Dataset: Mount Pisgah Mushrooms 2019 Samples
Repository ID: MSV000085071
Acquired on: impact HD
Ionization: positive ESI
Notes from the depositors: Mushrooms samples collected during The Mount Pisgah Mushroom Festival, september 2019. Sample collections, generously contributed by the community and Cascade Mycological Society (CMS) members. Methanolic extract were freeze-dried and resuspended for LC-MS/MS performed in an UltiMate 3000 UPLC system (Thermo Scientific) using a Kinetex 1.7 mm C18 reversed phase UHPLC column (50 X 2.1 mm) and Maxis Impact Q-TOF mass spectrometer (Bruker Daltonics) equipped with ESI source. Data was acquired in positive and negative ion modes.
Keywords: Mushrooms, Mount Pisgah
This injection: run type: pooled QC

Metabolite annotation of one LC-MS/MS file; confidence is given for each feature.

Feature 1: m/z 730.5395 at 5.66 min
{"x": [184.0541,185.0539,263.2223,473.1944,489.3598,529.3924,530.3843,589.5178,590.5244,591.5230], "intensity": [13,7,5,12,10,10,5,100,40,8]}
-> Lipid: PE 35:2 (C40H76NO8P, [M+H]+). Sum composition; the individual chains are not resolved.
Fragment ions: 263.2223 C14H31O4+; 530.3843 C25H57NO8P+; 589.5178 C38H69O4+ (loss of C2H8NO4P); 590.5244 C34H73NO4P+ (loss of C6H4O4)

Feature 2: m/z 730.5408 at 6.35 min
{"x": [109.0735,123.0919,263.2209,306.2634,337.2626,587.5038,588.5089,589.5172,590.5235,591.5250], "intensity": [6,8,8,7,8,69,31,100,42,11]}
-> PE 35:2, C40H76NO8P, [M+H]+; phosphatidylethanolamine by its class-specific fragments.
Fragment ions: 263.2209 C14H31O4+; 306.2634 C16H36NO4+; 587.5038 C38H67O4+ (loss of C2H10NO4P); 589.5172 C38H69O4+ (loss of C2H8NO4P)

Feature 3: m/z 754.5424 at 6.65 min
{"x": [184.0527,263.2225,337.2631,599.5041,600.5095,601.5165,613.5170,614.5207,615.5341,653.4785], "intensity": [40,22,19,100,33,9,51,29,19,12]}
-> Lipid: PE 37:4 (C42H76NO8P, [M+H]+).
Fragment ions: 263.2225 C14H31O4+; 599.5041 C39H67O4+ (loss of C3H10NO4P); 601.5165 C39H69O4+ (loss of C3H8NO4P); 613.5170 C40H69O4+ (loss of C2H8NO4P); 615.5341 C40H71O4+ (loss of C2H6NO4P)

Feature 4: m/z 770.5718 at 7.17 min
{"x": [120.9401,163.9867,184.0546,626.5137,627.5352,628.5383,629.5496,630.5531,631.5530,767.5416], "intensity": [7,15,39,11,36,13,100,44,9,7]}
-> Level 3: PE 38:3 | C43H80NO8P | [M+H]+.
Fragment ions: 627.5352 C41H71O4+ (loss of C2H10NO4P); 629.5496 C41H73O4+ (loss of C2H8NO4P)
